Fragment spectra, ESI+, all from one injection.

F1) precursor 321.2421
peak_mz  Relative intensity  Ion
105.0691  44.6  C8H9+
107.0871  63.3
109.1003  100.0  C8H13+
121.1002  46.1
123.1155  53.9
131.0843  33.2
135.1162  59.1  C10H15+
145.1011  69.5
147.1166  93.4  C11H15+
149.1319  84.3  C11H17+
159.1147  82.2
187.1459  28.6
201.1620  35.3
217.1977  41.5
227.1795  28.1  C17H23+
257.2296  27.4
285.2234  60.0
303.2316  41.1  C20H31O2+
Annotation: Composition C20H33O3+; not identified further. Confidence 1.00. Observed at 355 s.

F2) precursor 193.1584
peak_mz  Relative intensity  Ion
95.0490  37.2  C6H7O+
95.0869  19.3
105.0694  21.4  C8H9+
107.0831  27.7
109.0656  100.0  C7H9O+
109.1009  32.5  C8H13+
119.0580  12.8
119.0841  16.5
123.0448  14.7
132.0906  13.3
133.1017  43.0
135.0466  39.6
135.0805  11.9  C9H11O+
135.1157  21.4
163.1104  11.7
175.1481  12.3  C13H19+
176.1469  15.5
193.1607  13.8  C13H21O+ (precursor)
Annotation: Composition C13H21O+; not identified further. Confidence 0.99. Observed at 356 s.
Candidates for C13H20O [M+H]+, with the chance of each: beta-ionone, CC(=O)C=CC1=C(C)CCCC1(C)C 0.24; pseudoionone, CC(=O)C=CC=C(C)CCC=C(C)C 0.21; not listed 0.55

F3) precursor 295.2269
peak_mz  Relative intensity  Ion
95.0857  89.3  C7H11+
105.0696  85.6  C8H9+
107.0853  100.0  C8H11+
109.1055  68.3
119.0837  45.4
121.1004  40.9
131.0844  35.7
133.1002  64.4
135.1157  43.5
143.0846  39.4  C11H11+
145.1017  32.0
147.1150  46.7
151.1107  45.3  C10H15O+
159.1170  32.1  C12H15+
161.1318  42.3  C12H17+
165.1246  39.5
179.1425  71.0  C12H19O+
277.2146  44.4  C18H29O2+
Annotation: Tentative composition C18H31O3+. Confidence 0.80. Observed at 370 s.

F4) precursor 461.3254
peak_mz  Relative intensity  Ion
119.0485  40.1  C8H7O+
157.1003  19.5  C12H13+
161.1362  16.2
175.1106  19.5
185.1300  16.0
197.1291  15.5
201.1279  56.2  C14H17O+
209.1324  15.5  C16H17+
211.1484  17.2  C16H19+
215.1433  17.7  C15H19O+
227.1384  17.9
265.1601  30.6
283.1690  19.9
365.2839  20.4  C26H37O+
397.3068  16.5
407.2943  100.0  C28H39O2+
408.2977  20.6
425.3062  52.8  C28H41O3+
Annotation: Composition C28H45O5+; not identified further. Confidence 0.99. Observed at 384 s.
Candidates for C28H44O5 [M+H]+, with the chance of each: Auransterol, C=C(CCC1(C)OC2OC34C(O)CC5CC(O)CCC5(C)C3CCC23C1CC(O)C34)C(C)C 0.14; not listed 0.86

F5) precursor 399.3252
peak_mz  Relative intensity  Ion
105.0710  11.9
107.0860  39.2  C8H11+
119.0855  11.4  C9H11+
121.1012  24.9
125.1320  8.7  C9H17+
131.0838  10.0
133.1010  12.9
135.1160  21.5  C10H15+
145.1011  11.8
147.0786  13.5
149.1329  41.2  C11H17+
157.1018  10.9  C12H13+
159.1172  11.8  C12H15+
163.1486  44.1  C12H19+
177.1615  12.4
191.1803  8.4
381.3210  12.3
399.3252  100.0  C27H43O2+ (precursor)
Annotation: Composition C27H43O2+; not identified further. Confidence 0.97. Observed at 386 s.

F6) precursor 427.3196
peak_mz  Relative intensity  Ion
105.0693  48.3  C8H9+
135.1172  40.1  C10H15+
147.1194  47.5
159.1166  55.8  C12H15+
173.0969  72.1  C12H13O+
175.1138  31.5
187.1109  53.7  C13H15O+
191.1060  100.0  C12H15O2+
197.1362  31.9
199.1096  38.2
199.1470  35.6  C15H19+
201.1259  48.1
209.1306  44.3
225.1264  32.3  C16H17O+
267.1743  61.7  C19H23O+
285.1836  35.1  C19H25O2+
399.3273  32.2  C27H43O2+
409.3082  43.4  C28H41O2+
Annotation: Composition C28H43O3+; not identified further. Confidence 0.92. Observed at 386 s.
Candidates for C28H42O3 [M+H]+, with the chance of each: 5,8-Epidioxyergosta-6,9(11),22-trien-3-ol, CC(C)C(C)C=CC(C)C1CCC2C34C=CC5(CC(O)CCC5(C)C3=CCC12C)OO4 0.20; C=C(C=CC(C)C1CCC2C1(C)CCC1C23C=CC2(CC(O)CCC12C)OO3)C(C)C 0.03; not listed 0.77

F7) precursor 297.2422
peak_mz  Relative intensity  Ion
95.0854  27.1  C7H11+
97.1018  9.8  C7H13+
99.0826  9.5
105.0706  17.1  C8H9+
107.0855  28.6  C8H11+
109.1014  22.0  C8H13+
121.1012  9.7
123.1171  9.4  C9H15+
125.0973  8.5
147.1160  16.5  C11H15+
153.1269  13.5  C10H17O+
165.1260  12.8
169.1584  20.1  C11H21O+
183.1369  100.0  C11H19O2+
184.1391  13.3
251.2380  15.6  C17H31O+
261.2215  10.6  C18H29O+
279.2331  13.4  C18H31O2+
Annotation: Composition C18H33O3+; not identified further. Confidence 1.00. Observed at 391 s.

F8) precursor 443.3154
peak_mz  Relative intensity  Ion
109.1030  39.9
119.0856  33.0  C9H11+
131.0871  31.3
133.1011  44.2
135.1161  39.8  C10H15+
145.1012  32.4
147.1172  50.7  C11H15+
149.1319  31.3  C11H17+
159.1170  48.4  C12H15+
161.1326  38.2  C12H17+
171.1174  30.9  C13H15+
173.0953  31.3  C12H13O+
173.1326  35.9  C13H17+
175.1100  41.0
185.1317  43.2  C14H17+
187.1128  42.5
255.1756  44.3
315.2325  100.0  C21H31O2+
Annotation: Composition C28H43O4+; not identified further. Confidence 0.93. Observed at 412 s.

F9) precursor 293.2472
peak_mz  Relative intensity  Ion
95.0856  100.0  C7H11+
105.0703  10.7  C8H9+
107.0860  28.2  C8H11+
109.1019  44.0  C8H13+
111.0792  8.8
117.0706  8.6  C9H9+
119.0850  13.3  C9H11+
121.1001  20.4
123.1178  14.3
131.0855  13.3  C10H11+
133.1019  14.5
135.1165  23.9  C10H15+
145.1012  10.6
149.1337  23.5
151.1103  8.7
159.1158  12.9  C12H15+
173.1313  13.4
187.1485  8.5
Annotation: Composition C19H33O2+; not identified further. Confidence 1.00. Observed at 413 s.

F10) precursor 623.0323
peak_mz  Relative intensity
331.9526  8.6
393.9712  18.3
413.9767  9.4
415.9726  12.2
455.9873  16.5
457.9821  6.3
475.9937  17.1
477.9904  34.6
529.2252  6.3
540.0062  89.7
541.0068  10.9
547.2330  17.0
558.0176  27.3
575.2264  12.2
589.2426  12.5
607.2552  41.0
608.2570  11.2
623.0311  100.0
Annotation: No confident match or formula. Observed at 417 s.

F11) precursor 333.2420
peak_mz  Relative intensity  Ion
105.0683  16.7
107.0860  57.8  C8H11+
109.1015  14.6  C8H13+
121.0996  30.7
135.1168  24.9  C10H15+
143.0855  16.0  C11H11+
145.1017  17.1
147.1169  35.7  C11H15+
149.1319  100.0  C11H17+
150.1345  14.7
157.1019  16.5  C12H13+
163.1483  17.2  C12H19+
171.1147  13.4
173.0961  17.0  C12H13O+
177.0925  16.2
191.1061  37.3  C12H15O2+
199.1485  17.4  C15H19+
219.2111  16.2  C16H27+
Annotation: Composition C21H33O3+; not identified further. Confidence 1.00. Observed at 420 s.

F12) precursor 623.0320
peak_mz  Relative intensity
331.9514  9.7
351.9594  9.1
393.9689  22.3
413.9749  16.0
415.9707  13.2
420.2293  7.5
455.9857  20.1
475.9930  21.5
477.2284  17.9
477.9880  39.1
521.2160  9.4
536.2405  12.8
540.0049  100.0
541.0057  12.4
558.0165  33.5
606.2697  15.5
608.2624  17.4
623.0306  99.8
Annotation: Unassigned. Observed at 421 s.

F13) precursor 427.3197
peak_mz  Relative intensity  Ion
107.0870  36.0
119.0854  25.2  C9H11+
121.1008  37.1
135.1171  26.7  C10H15+
145.1031  46.0
147.1164  25.2  C11H15+
149.1322  24.5  C11H17+
159.1152  27.4
171.1168  30.4  C13H15+
173.0964  86.5  C12H13O+
185.1312  24.1
191.1073  85.5  C12H15O2+
195.1166  38.2  C15H15+
199.1475  25.7  C15H19+
229.1557  24.7
239.1799  24.7  C18H23+
267.1749  100.0  C19H23O+
285.1841  25.0  C19H25O2+
Annotation: Composition C28H43O3+; not identified further. Confidence 0.99. Observed at 427 s.

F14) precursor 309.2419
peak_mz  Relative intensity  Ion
95.0493  58.0  C6H7O+
95.0867  66.4
105.0707  45.9  C8H9+
107.0857  44.8  C8H11+
109.0640  20.8  C7H9O+
109.1021  78.4  C8H13+
119.0855  38.3  C9H11+
121.1018  30.2
123.1166  34.3  C9H15+
133.1010  57.4
135.1157  20.8
147.1153  39.4
149.1319  22.8  C11H17+
151.1120  94.2  C10H15O+
159.1140  22.7
165.1271  43.8  C11H17O+
249.2208  24.3  C17H29O+
277.2148  100.0  C18H29O2+
Annotation: Composition C19H33O3+; not identified further. Confidence 1.00. Observed at 429 s.

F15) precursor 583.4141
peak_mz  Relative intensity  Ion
107.0875  43.1
121.1011  63.5
133.0993  80.4
135.1159  42.8  C10H15+
145.1014  48.6
147.1158  46.9  C11H15+
151.0751  100.0  C9H11O2+
157.1011  41.2  C12H13+
159.1165  57.7  C12H15+
171.1169  65.3  C13H15+
173.1325  40.9  C13H17+
183.1176  52.3  C14H15+
185.1334  50.9
189.1285  57.9
207.1393  45.7
209.1336  51.7
221.1526  91.6  C14H21O2+
583.4151  81.9  C40H55O3+ (precursor)
Annotation: C40H55O3+; most likely C40H54O3 as [M+H]+. No structure assigned. Likely class: Prenol lipids. Confidence 0.93. Observed at 436 s.
Candidates, with the chance of each: violaxanthin, CC(C=CC=C(C)C=CC12OC1(C)CC(O)CC2(C)C)=CC=CC=C(C)C=CC=C(C)C=CC12OC1(C)CC(O)CC2(C)C as [M+H-H2O]+ 0.09; 7,8-Didehydrodeepoxysalmoxanthin/ Gobiusxanthin, CC(C#CC1=C(C)CC(O)CC1(C)C)=CC=CC(C)=CC=CC=C(C)C=CC=C(C)C=CC1(O)C(C)=CC(O)CC1(C)C as [M+H]+ 0.06; Cyclodiadinoxanthin, CC(C#CC1=C(C)CC(O)CC1(C)C)=CC=CC(C)=CC=CC=C(C)C=CC=C(C)C=CC12OC(CC1(C)C)CC2(C)O as [M+H]+ 0.06; CC(C=CC=C(C)C=CC1=C(C)CC(O)CC1(C)C)=CC=CC=C(C)C=CC=C(C)C=CC12OC(CC1(C)C)C(=O)C2C as [M+H]+ 0.05; 9'-cis-neoxanthin, CC(C=C=C1C(C)(C)CC(O)CC1(C)O)=CC=CC(C)=CC=CC=C(C)C=CC=C(C)C=CC12OC1(C)CC(O)CC2(C)C as [M+H-H2O]+ 0.05; not listed 0.69

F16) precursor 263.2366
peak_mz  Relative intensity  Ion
95.0861  100.0  C7H11+
97.0652  18.8  C6H9O+
105.0697  54.2  C8H9+
109.1016  58.2  C8H13+
110.1061  16.6
119.0842  64.5
121.1009  28.1
133.1025  51.9
135.1163  39.7  C10H15+
137.0979  22.4
147.1166  31.3  C11H15+
149.1316  26.1  C11H17+
161.1317  39.7  C12H17+
175.1482  34.2  C13H19+
177.1664  17.8
189.1631  42.5  C14H21+
245.2238  51.2
263.2386  27.3  C18H31O+ (precursor)
Annotation: Composition C18H31O+; not identified further. Confidence 1.00. Observed at 444 s.

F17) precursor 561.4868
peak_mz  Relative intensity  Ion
95.0865  49.0
107.0857  37.2  C8H11+
109.1017  71.8  C8H13+
121.1009  33.6
123.1163  41.5  C9H15+
133.1009  69.0
135.1162  38.1  C10H15+
147.1162  92.6  C11H15+
149.1332  41.6  C11H17+
161.1319  77.4  C12H17+
163.1486  47.1  C12H19+
165.1280  33.8  C11H17O+
175.1476  54.3  C13H19+
189.1632  56.1  C14H21+
221.2266  34.1  C16H29+
245.2251  100.0  C18H29+
263.2373  69.9  C18H31O+
561.4872  54.0  C36H65O4+ (precursor)
Annotation: Composition C36H65O4+; not identified further. Confidence 1.00. Observed at 445 s.

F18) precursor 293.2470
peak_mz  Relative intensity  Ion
95.0859  100.0  C7H11+
105.0695  15.3  C8H9+
107.0865  32.2
109.1014  70.9  C8H13+
110.1048  15.7
117.0699  17.2  C9H9+
121.1006  36.1
123.1175  25.8  C9H15+
131.0855  33.0  C10H11+
133.1010  15.6
135.1152  17.9
145.1029  17.9
149.1317  30.6  C11H17+
173.1328  31.0
219.2073  14.4
243.2109  20.8  C18H27+
261.2172  16.5
293.2471  27.1  C19H33O2+ (precursor)
Annotation: Composition C19H33O2+; not identified further. Confidence 1.00. Observed at 475 s.

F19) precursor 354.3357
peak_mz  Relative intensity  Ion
109.1056  3.9
121.0937  4.0
161.1341  3.8
171.1095  3.6
173.1322  7.1  C13H17+
200.0896  5.1
215.1434  3.7
268.3007  36.0  C18H38N+
269.3007  10.5
282.3155  26.3  C19H40N+
283.3144  7.0
293.2346  3.6
294.3154  23.1  C20H40N+
312.3258  89.5  C20H42NO+
313.3277  27.6
354.3368  100.0  C22H44NO2+ (precursor)
Annotation: Composition C22H44NO2+; not identified further. Confidence 0.95. Observed at 480 s.

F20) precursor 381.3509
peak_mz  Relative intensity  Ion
95.0855  18.5  C7H11+
105.0693  21.2  C8H9+
109.1022  22.9
117.0711  16.6
119.0844  17.6  C9H11+
131.0861  41.8  C10H11+
133.1010  28.3
145.1009  80.3
147.1172  53.6  C11H15+
157.0997  29.1
159.1167  100.0  C12H15+
161.1330  23.0  C12H17+
173.1325  19.3  C13H17+
185.1324  20.8  C14H17+
187.1481  17.4  C14H19+
199.1458  20.3
201.1628  17.2  C15H21+
381.3509  43.9  C28H45+ (precursor)
Annotation: Composition C28H45+; not identified further. Confidence 0.97. Observed at 492 s.

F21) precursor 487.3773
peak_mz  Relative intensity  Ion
119.0876  42.9
131.0850  45.6  C10H11+
145.1012  100.0
147.1178  79.9
149.1313  29.3
159.1180  86.1
161.1325  27.7  C12H17+
165.0907  37.7  C10H13O2+
173.1322  44.4  C13H17+
185.1325  51.0  C14H17+
191.1049  54.4
193.1231  30.3  C12H17O2+
201.1658  47.2
205.1213  57.2  C13H17O2+
245.1530  39.6  C16H21O2+
287.2014  77.1  C19H27O2+
341.3187  49.6  C25H41+
427.3575  81.6  C29H47O2+
Annotation: Composition C31H51O4+; not identified further. Confidence 0.99. Observed at 501 s.

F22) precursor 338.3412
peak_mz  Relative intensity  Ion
95.0862  41.5  C7H11+
97.0654  32.4  C6H9O+
97.1017  53.5  C7H13+
100.0758  47.5  C5H10NO+
107.0855  39.6  C8H11+
109.1018  37.9  C8H13+
111.0802  29.7  C7H11O+
111.1168  29.6  C8H15+
114.0914  46.0  C6H12NO+
121.1011  67.3
135.1170  71.0  C10H15+
139.1129  30.4
142.1227  28.0  C8H16NO+
149.1320  58.3  C11H17+
296.3309  28.1  C20H42N+
303.3057  50.9  C22H39+
321.3152  43.8  C22H41O+
338.3402  100.0  C22H44NO+ (precursor)
Annotation: Composition C22H44NO+; not identified further. Confidence 1.00. Observed at 503 s.

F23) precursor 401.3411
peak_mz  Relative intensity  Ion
95.0852  9.8  C7H11+
107.0862  17.7  C8H11+
109.1024  12.6
121.1008  27.6
123.1182  9.0
133.1021  9.1
135.1166  100.0  C10H15+
136.1192  8.5
137.1326  6.5  C10H17+
149.1323  21.5  C11H17+
163.1477  33.2  C12H19+
177.1633  25.8  C13H21+
191.1786  13.8  C14H23+
219.2112  5.6  C16H27+
243.1767  6.1
275.2739  79.8  C20H35+
276.2771  16.0
401.3424  40.0  C27H45O2+ (precursor)
Annotation: Composition C27H45O2+; not identified further. Confidence 0.99. Observed at 513 s.

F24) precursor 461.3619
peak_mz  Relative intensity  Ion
97.1016  4.1  C7H13+
149.0594  87.2  C9H9O2+
149.0978  7.8
150.0635  11.1
165.0895  6.4
166.0928  4.6
167.0706  5.7  C9H11O3+
177.0540  49.2  C10H9O3+
179.0697  63.0  C10H11O3+
189.1259  4.8
191.1047  9.3
193.0849  4.4  C11H13O3+
195.0647  100.0  C10H11O4+
196.0701  7.9
203.1081  5.0
217.1212  12.1  C14H17O2+
219.1024  13.7  C13H15O3+
443.3497  5.0  C29H47O3+
Annotation: Composition C29H49O4+; not identified further. Likely class: Prenol lipids. Confidence 0.98. Observed at 524 s.

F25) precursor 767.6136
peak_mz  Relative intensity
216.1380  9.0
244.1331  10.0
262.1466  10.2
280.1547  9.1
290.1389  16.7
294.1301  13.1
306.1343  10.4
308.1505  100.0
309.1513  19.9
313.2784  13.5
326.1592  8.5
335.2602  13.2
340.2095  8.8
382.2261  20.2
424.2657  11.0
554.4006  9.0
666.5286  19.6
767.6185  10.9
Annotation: Not annotated. Observed at 561 s.

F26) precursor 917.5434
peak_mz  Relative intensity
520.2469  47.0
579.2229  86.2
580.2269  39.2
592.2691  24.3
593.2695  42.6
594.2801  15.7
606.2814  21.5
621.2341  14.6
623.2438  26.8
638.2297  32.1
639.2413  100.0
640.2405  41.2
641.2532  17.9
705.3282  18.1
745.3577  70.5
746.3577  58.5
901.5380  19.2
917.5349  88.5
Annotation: No annotation. Observed at 576 s.

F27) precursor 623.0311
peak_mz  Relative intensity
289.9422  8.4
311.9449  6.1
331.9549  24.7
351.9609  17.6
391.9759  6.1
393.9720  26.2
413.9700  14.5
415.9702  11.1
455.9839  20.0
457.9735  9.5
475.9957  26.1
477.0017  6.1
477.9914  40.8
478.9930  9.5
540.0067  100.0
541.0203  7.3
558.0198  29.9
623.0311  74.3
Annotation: Unassigned. Observed at 595 s.

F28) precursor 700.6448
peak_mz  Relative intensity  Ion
239.0954  9.8
252.2648  17.3
254.2850  21.6  C17H36N+
264.2661  48.5
265.2518  47.3  C18H33O+
265.2776  15.6
282.2788  100.0  C18H36NO+
283.2809  11.7
300.2879  31.4  C18H38NO2+
340.2877  12.1
396.3823  9.5  C25H50NO2+
600.4968  10.7
634.6149  8.9  C41H80NO3+
646.6156  13.2  C42H80NO3+
664.6392  11.0
682.6354  39.2  C42H84NO5+
683.6433  14.0
697.5851  15.2
Annotation: Composition C42H86NO6+; not identified further. Likely class: Sphingolipids. Confidence 0.99. Observed at 693 s.

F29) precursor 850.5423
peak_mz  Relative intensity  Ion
109.0983  4.4
184.0704  4.8
239.2319  4.6
261.2183  7.3
283.0196  34.6  C8H12O9P+
313.2757  7.8
573.4857  100.0  C37H65O4+
574.4897  30.6
575.4912  10.8
Annotation: Level 3: PI 34:3 | C43H77O13P | [M+NH4]+. Observed at 741 s.

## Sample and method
Source: Atta texana
MS platform: maXis
Extract: dichloromethane-methanol (2:1)
Method: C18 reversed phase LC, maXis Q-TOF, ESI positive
Material: fungus garden
Setting: fungus garden layer A
Data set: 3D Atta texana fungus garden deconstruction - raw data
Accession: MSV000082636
